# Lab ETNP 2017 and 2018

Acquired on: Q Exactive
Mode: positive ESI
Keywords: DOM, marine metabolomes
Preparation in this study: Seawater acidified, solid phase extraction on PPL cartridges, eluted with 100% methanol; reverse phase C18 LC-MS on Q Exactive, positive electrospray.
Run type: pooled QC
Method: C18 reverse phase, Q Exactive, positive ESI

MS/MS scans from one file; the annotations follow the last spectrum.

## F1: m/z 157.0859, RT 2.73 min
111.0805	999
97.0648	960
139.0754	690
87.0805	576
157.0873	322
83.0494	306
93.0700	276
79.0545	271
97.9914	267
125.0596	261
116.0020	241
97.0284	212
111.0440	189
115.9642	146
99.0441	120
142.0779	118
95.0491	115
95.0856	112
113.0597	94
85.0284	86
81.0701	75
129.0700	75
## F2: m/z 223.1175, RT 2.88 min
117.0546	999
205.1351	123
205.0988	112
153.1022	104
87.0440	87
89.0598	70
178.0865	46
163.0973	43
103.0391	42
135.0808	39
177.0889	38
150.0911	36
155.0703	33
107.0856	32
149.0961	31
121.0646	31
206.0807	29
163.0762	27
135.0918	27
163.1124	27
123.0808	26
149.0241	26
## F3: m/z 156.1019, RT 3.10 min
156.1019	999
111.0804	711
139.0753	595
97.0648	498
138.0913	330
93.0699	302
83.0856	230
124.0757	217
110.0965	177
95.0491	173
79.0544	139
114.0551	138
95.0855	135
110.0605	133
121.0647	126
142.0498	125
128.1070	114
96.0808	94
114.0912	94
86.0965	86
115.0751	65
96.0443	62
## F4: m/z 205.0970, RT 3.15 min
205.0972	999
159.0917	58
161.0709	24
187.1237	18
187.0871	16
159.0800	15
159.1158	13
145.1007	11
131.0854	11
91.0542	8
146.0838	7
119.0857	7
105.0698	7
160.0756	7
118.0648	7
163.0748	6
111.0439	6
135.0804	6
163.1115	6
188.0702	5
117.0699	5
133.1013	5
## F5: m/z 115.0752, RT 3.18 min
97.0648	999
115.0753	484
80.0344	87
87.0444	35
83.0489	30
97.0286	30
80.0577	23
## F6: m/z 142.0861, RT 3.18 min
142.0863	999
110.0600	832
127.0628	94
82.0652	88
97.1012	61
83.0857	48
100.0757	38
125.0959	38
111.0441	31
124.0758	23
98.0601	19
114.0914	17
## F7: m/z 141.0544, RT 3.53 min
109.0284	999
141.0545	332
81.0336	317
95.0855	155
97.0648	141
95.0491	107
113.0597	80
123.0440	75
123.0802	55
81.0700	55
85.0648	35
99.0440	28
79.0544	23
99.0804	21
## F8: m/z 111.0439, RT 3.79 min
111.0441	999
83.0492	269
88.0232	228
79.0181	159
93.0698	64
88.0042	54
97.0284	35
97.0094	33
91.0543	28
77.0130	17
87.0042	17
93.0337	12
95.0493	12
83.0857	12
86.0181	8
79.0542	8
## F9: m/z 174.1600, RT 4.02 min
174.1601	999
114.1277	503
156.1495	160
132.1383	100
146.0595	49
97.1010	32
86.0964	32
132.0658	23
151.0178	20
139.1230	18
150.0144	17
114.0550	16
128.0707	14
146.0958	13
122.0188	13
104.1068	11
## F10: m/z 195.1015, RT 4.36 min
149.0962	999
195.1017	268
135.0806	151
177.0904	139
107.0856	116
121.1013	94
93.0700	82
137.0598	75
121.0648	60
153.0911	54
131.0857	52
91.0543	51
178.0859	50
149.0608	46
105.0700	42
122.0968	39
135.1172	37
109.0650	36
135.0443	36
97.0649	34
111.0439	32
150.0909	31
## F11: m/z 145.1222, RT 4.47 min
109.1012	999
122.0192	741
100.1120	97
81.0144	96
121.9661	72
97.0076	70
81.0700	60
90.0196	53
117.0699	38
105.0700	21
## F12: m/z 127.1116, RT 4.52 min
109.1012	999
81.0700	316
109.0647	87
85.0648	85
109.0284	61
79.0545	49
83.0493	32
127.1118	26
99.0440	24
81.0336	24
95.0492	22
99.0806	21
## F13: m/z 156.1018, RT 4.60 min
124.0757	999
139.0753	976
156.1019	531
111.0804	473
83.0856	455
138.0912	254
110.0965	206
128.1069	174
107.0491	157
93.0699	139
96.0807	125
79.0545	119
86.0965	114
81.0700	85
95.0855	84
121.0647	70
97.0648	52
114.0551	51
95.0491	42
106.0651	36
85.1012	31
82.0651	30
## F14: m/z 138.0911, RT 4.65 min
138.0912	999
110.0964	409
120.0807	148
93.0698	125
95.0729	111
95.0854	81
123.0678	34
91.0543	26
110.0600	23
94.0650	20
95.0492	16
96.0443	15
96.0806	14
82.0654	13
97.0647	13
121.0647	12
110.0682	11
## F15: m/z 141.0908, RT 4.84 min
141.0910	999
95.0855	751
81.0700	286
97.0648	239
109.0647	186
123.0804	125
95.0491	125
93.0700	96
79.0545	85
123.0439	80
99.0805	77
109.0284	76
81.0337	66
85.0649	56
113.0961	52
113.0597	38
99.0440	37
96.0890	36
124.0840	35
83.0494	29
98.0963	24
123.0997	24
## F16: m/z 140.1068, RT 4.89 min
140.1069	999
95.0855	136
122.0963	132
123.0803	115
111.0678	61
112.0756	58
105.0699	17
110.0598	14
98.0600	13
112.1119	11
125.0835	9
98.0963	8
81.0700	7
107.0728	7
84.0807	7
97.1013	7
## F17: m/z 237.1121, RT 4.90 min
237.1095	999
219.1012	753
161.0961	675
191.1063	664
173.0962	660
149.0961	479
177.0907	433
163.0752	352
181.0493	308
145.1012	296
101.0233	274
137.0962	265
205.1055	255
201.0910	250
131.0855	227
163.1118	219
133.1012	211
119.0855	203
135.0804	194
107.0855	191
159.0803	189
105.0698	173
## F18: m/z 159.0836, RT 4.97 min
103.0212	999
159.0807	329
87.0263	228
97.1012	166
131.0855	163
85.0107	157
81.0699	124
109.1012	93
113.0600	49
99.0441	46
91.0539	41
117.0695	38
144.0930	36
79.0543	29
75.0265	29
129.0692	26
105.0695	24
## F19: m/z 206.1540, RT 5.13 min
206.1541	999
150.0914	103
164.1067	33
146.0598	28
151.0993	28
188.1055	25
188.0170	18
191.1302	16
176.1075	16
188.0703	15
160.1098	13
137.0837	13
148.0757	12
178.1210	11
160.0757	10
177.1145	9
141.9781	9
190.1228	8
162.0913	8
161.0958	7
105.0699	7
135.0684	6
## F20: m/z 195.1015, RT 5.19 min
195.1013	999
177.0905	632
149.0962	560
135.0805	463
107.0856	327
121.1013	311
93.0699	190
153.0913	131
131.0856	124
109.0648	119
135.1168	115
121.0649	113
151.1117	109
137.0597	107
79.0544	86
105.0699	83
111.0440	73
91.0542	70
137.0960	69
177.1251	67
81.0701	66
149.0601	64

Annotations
F1 (157.0859): Composition C8H13O3+; not identified further.
Peak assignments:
- 79.0545 C6H7+ loss of C2H6O3
- 81.0701 C6H9+ loss of C2H4O3
- 83.0494 C5H7O+ loss of C3H6O2
- 85.0284 C4H5O2+ loss of C4H8O
- 87.0805 C5H11O+ loss of C3H2O2
- 93.0700 C7H9+ loss of CH2O2 + H2O
- 95.0491 C6H7O+ loss of C2H6O2
- 95.0856 C7H11+ loss of CH2O3
- 97.0284 C5H5O2+ loss of C3H8O
- 97.0648 C6H9O+ loss of C2H4O2
- 99.0441 C5H7O2+ loss of C3H6O
- 111.0440 C6H7O2+ loss of C2H6O
- 111.0805 C7H11O+ loss of CH2O2
- 113.0597 C6H9O2+ loss of C2H4O
- 125.0596 C7H9O2+ loss of CH4O
- 139.0754 C8H11O2+ loss of H2O
- 157.0873 precursor
F2 (223.1175): C9H19O6+; most likely C9H18O6 as [M+H]+. No structure assigned.
Peak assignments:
- 87.0440 C4H7O2+ loss of C5H12O4
- 89.0598 C4H9O2+ loss of C5H10O4
- 103.0391 C4H7O3+ loss of C5H12O3
- 117.0546 C5H9O3+ loss of C4H10O3
- 163.0973 C7H15O4+ loss of C2H4O2
F3 (156.1019): Composition C8H14NO2+; not identified further.
Peak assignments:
- 79.0544 C6H7+ loss of C2H7NO2
- 83.0856 C6H11+ loss of C2H3NO2
- 86.0965 C5H12N+ loss of C3H2O2
- 93.0699 C7H9+ loss of CH5NO2
- 95.0491 C6H7O+ loss of C2H7NO
- 95.0855 C7H11+ loss of CH3NO2
- 96.0443 C5H6NO+ loss of C3H8O
- 96.0808 C6H10N+ loss of C2H4O2
- 97.0648 C6H9O+ loss of C2H5NO
- 110.0605 C6H8NO+ loss of C2H6O
- 110.0965 C7H12N+ loss of CH2O2
- 111.0804 C7H11O+ loss of CH3NO
- 114.0551 C5H8NO2+ loss of C3H6
- 114.0912 C6H12NO+ loss of C2H2O
- 115.0751 C6H11O2+ loss of C2H3N
- 121.0647 C8H9O+ loss of H2O + NH3
- 124.0757 C7H10NO+ loss of CH4O
- 128.1070 C7H14NO+ loss of CO
- 138.0913 C8H12NO+ loss of H2O
- 139.0753 C8H11O2+ loss of NH3
- 156.1019 precursor
F4 (205.0970): Composition C11H13N2O2+; not identified further.
Peak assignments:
- 91.0542 C7H7+ loss of C4H6N2O2
- 105.0698 C8H9+ loss of C3H4N2O2
- 111.0439 C6H7O2+ loss of C5H6N2
- 117.0699 C9H9+ loss of C2H4N2O2
- 118.0648 C8H8N+ loss of C3H5NO2
- 119.0857 C9H11+ loss of C2H2N2O2
- 131.0854 C10H11+ loss of CH2N2O2
- 133.1013 C10H13+ loss of CN2O2
- 135.0804 C9H11O+ loss of C2H2N2O
- 146.0838 C9H10N2+•
- 159.0917 C10H11N2+ loss of CH2O2
- 160.0756 C10H10NO+ loss of CH3NO
- 161.0709 C9H9N2O+ loss of C2H4O
- 187.0871 C11H11N2O+ loss of H2O
- 188.0702 C11H10NO2+ loss of NH3
- 205.0972 precursor
F5 (115.0752): C6H11O2+; most likely C6H10O2 as [M+H]+. No structure assigned.
Peak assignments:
- 97.0648 C6H9O+ loss of H2O
- 115.0753 precursor
Candidates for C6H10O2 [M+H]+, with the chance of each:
- 3-hexenoic acid, CCC=CCC(=O)O (19%)
- 5-Hexanolide, CC1CCCC(=O)O1 (6%)
- Hexane-2,5-dione, CC(=O)CCC(C)=O (6%)
- 4-Methyl-2-pentenoic acid, CC(C)C=CC(=O)O (5%)
- Cyclopentanecarboxylic acid, O=C(O)C1CCCC1 (4%)
- not listed (60%)
F6 (142.0861): Composition C7H12NO2+; not identified further.
Peak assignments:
- 82.0652 C5H8N+ loss of C2H4O2
- 83.0857 C6H11+ loss of CHNO2
- 100.0757 C5H10NO+ loss of C2H2O
- 110.0600 C6H8NO+ loss of CH4O
- 142.0863 precursor
F7 (141.0544): Composition C7H9O3+; not identified further.
Peak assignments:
- 81.0336 C5H5O+ loss of C2H4O2
- 95.0491 C6H7O+ loss of CH2O2
- 97.0648 C6H9O+ loss of CO2
- 109.0284 C6H5O2+ loss of CH4O
- 113.0597 C6H9O2+ loss of CO
- 123.0440 C7H7O2+ loss of H2O
- 141.0545 precursor
F8 (111.0439): Composition C6H7O2+; not identified further.
Peak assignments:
- 79.0181 C5H3O+ loss of CH4O
- 83.0492 C5H7O+ loss of CO
- 93.0337 C6H5O+ loss of H2O
- 97.0284 C5H5O2+ loss of CH2
- 111.0441 precursor
Candidates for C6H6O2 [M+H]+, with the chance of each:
- methyl pent-4-en-2-ynoate, C=CC#CC(=O)OC (22%)
- 5-methoxypent-4-en-2-ynal, COC=CC#CC=O (3%)
- not listed (75%)
F9 (174.1600): C8H20N3O+; most likely C8H19N3O as [M+H]+. No structure assigned.
Peak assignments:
- 86.0964 C5H12N+ loss of C3H8N2O
- 97.1010 C7H13+ loss of CH7N3O
- 114.1277 C7H16N+ loss of CH4N2O
- 132.1383 C7H18NO+ loss of CH2N2
- 156.1495 C8H18N3+ loss of H2O
- 174.1601 precursor
Candidates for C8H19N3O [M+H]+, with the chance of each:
- 2-(6-hydroxyheptyl)guanidine, CC(O)CCCCCN=C(N)N (9%)
- 2-(3-hydroxyheptyl)guanidine, CCCCC(O)CCN=C(N)N (8%)
- not listed (83%)
F10 (195.1015): C11H15O3+; most likely C11H14O3 as [M+H]+. No structure assigned.
Peak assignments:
- 91.0543 C7H7+ loss of C4H8O3
- 93.0700 C7H9+ loss of C4H6O3
- 105.0700 C8H9+ loss of C3H6O3
- 107.0856 C8H11+ loss of C3H4O3
- 121.0648 C8H9O+ loss of C3H6O2
- 121.1013 C9H13+ loss of C2H2O3
- 131.0857 C10H11+ loss of CH2O2 + H2O
- 135.0806 C9H11O+ loss of C2H4O2
- 137.0598 C8H9O2+ loss of C3H6O
- 149.0962 C10H13O+ loss of CH2O2
- 153.0911 C9H13O2+ loss of C2H2O
- 177.0904 C11H13O2+ loss of H2O
- 195.1017 precursor
F11 (145.1222): C8H17O2+; most likely C8H16O2 as [M+H]+. No structure assigned. Class: Organooxygen compounds.
Peak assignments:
- 81.0700 C6H9+ loss of C2H8O2
- 109.1012 C8H13+ loss of 2 H2O
F12 (127.1116): Composition C8H15O+; not identified further.
Peak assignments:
- 79.0545 C6H7+ loss of C2H8O
- 81.0700 C6H9+ loss of C2H6O
- 85.0648 C5H9O+ loss of C3H6
- 109.1012 C8H13+ loss of H2O
- 127.1118 precursor
F13 (156.1018): Composition C8H14NO2+; not identified further.
Peak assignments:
- 79.0545 C6H7+ loss of C2H7NO2
- 81.0700 C6H9+ loss of C2H5NO2
- 83.0856 C6H11+ loss of C2H3NO2
- 86.0965 C5H12N+ loss of C3H2O2
- 93.0699 C7H9+ loss of CH5NO2
- 95.0491 C6H7O+ loss of C2H7NO
- 95.0855 C7H11+ loss of CH3NO2
- 96.0807 C6H10N+ loss of C2H4O2
- 97.0648 C6H9O+ loss of C2H5NO
- 107.0491 C7H7O+ loss of CH7NO
- 110.0965 C7H12N+ loss of CH2O2
- 111.0804 C7H11O+ loss of CH3NO
- 114.0551 C5H8NO2+ loss of C3H6
- 121.0647 C8H9O+ loss of H2O + NH3
- 124.0757 C7H10NO+ loss of CH4O
- 128.1069 C7H14NO+ loss of CO
- 138.0912 C8H12NO+ loss of H2O
- 139.0753 C8H11O2+ loss of NH3
- 156.1019 precursor
F14 (138.0911): Composition C8H12NO+; not identified further. Co-elutes with F13, which gives this ion as a fragment: possibly formed in the source.
Peak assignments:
- 91.0543 C7H7+ loss of CH5NO
- 93.0698 C7H9+ loss of CH3NO
- 94.0650 C6H8N+ loss of C2H4O
- 95.0854 C7H11+ loss of HNCO
- 110.0600 C6H8NO+ loss of C2H4
- 110.0964 C7H12N+ loss of CO
- 120.0807 C8H10N+ loss of H2O
- 138.0912 precursor
F15 (141.0908): Composition C8H13O2+; not identified further.
Peak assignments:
- 79.0545 C6H7+ loss of C2H6O2
- 81.0337 C5H5O+ loss of C3H8O
- 81.0700 C6H9+ loss of C2H4O2
- 85.0649 C5H9O+ loss of C3H4O
- 93.0700 C7H9+ loss of CH4O2
- 95.0491 C6H7O+ loss of C2H6O
- 95.0855 C7H11+ loss of CH2O2
- 97.0648 C6H9O+ loss of C2H4O
- 99.0440 C5H7O2+ loss of C3H6
- 99.0805 C6H11O+ loss of C2H2O
- 109.0647 C7H9O+ loss of CH4O
- 113.0597 C6H9O2+ loss of C2H4
- 113.0961 C7H13O+ loss of CO
- 123.0804 C8H11O+ loss of H2O
- 141.0910 precursor
F16 (140.1068): Composition C8H14NO+; not identified further.
Peak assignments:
- 81.0700 C6H9+ loss of C2H5NO
- 84.0807 C5H10N+ loss of C3H4O
- 95.0855 C7H11+ loss of CH3NO
- 97.1013 C7H13+ loss of HNCO
- 98.0600 C5H8NO+ loss of C3H6
- 98.0963 C6H12N+ loss of C2H2O
- 105.0699 C8H9+ loss of H2O + NH3
- 110.0598 C6H8NO+ loss of C2H6
- 112.0756 C6H10NO+ loss of C2H4
- 112.1119 C7H14N+ loss of CO
- 122.0963 C8H12N+ loss of H2O
- 123.0803 C8H11O+ loss of NH3
- 140.1069 precursor
F17 (237.1121): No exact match. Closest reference: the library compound, CC(C(=O)O)=C1CCC2(C)CCC(=O)C(C)C2C1=O ([M+H]+ 265.1434), shifted by -28.0313 (-C2H4). Ion C13H17O4+, neutral C13H16O4. Treat the relationship as a lead only.
Peak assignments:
- 105.0698 C8H9+ loss of C5H8O4
- 107.0855 C8H11+ loss of C5H6O4
- 119.0855 C9H11+ loss of C4H6O4
- 131.0855 C10H11+ loss of C3H6O4
- 133.1012 C10H13+ loss of C3H4O4
- 135.0804 C9H11O+ loss of C4H6O3
- 137.0962 C9H13O+ loss of C4H4O3
- 145.1012 C11H13+ loss of C2H4O4
- 149.0961 C10H13O+ loss of C3H4O3
- 159.0803 C11H11O+ loss of C2H6O3
- 161.0961 C11H13O+ loss of C2H4O3
- 163.0752 C10H11O2+ loss of C3H6O2
- 163.1118 C11H15O+ loss of C2H2O3
- 173.0962 C12H13O+ loss of CH2O2 + H2O
- 177.0907 C11H13O2+ loss of C2H4O2
- 191.1063 C12H15O2+ loss of CH2O2
- 201.0910 C13H13O2+ loss of 2 H2O
- 219.1012 C13H15O3+ loss of H2O
- 237.1095 precursor
F18 (159.0836): Composition C8H15OS+; not identified further.
Peak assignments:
- 81.0699 C6H9+ loss of C2H6OS
- 85.0107 C4H5S+ loss of C4H10O
- 87.0263 C4H7S+ loss of C4H8O
- 91.0539 C7H7+ loss of CH8OS
- 97.1012 C7H13+ loss of CH2OS
- 103.0212 C4H7OS+ loss of C4H8
- 109.1012 C8H13+ loss of H2OS
F19 (206.1540): Composition C13H20NO+; not identified further.
Peak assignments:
- 105.0699 C8H9+ loss of C5H11NO
- 137.0837 C8H11NO+•
- 148.0757 C9H10NO+ loss of C4H10
- 150.0914 C9H12NO+ loss of C4H8
- 151.0993 C9H13NO+•
- 161.0958 C11H13O+ loss of C2H7N
- 162.0913 C10H12NO+ loss of C3H8
- 164.1067 C10H14NO+ loss of C3H6
- 176.1075 C11H14NO+ loss of C2H6
- 190.1228 C12H16NO+ loss of CH4
- 191.1302 C12H17NO+•
- 206.1541 precursor
F20 (195.1015): Composition C11H15O3+; not identified further.
Peak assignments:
- 79.0544 C6H7+ loss of C5H8O3
- 81.0701 C6H9+ loss of C5H6O3
- 91.0542 C7H7+ loss of C4H8O3
- 93.0699 C7H9+ loss of C4H6O3
- 105.0699 C8H9+ loss of C3H6O3
- 107.0856 C8H11+ loss of C3H4O3
- 109.0648 C7H9O+ loss of C4H6O2
- 111.0440 C6H7O2+ loss of C5H8O
- 121.0649 C8H9O+ loss of C3H6O2
- 121.1013 C9H13+ loss of C2H2O3
- 131.0856 C10H11+ loss of CH2O2 + H2O
- 135.0805 C9H11O+ loss of C2H4O2
- 137.0597 C8H9O2+ loss of C3H6O
- 137.0960 C9H13O+ loss of C2H2O2
- 149.0601 C9H9O2+ loss of C2H6O
- 149.0962 C10H13O+ loss of CH2O2
- 151.1117 C10H15O+ loss of CO2
- 153.0913 C9H13O2+ loss of C2H2O
- 177.0905 C11H13O2+ loss of H2O
- 195.1013 precursor
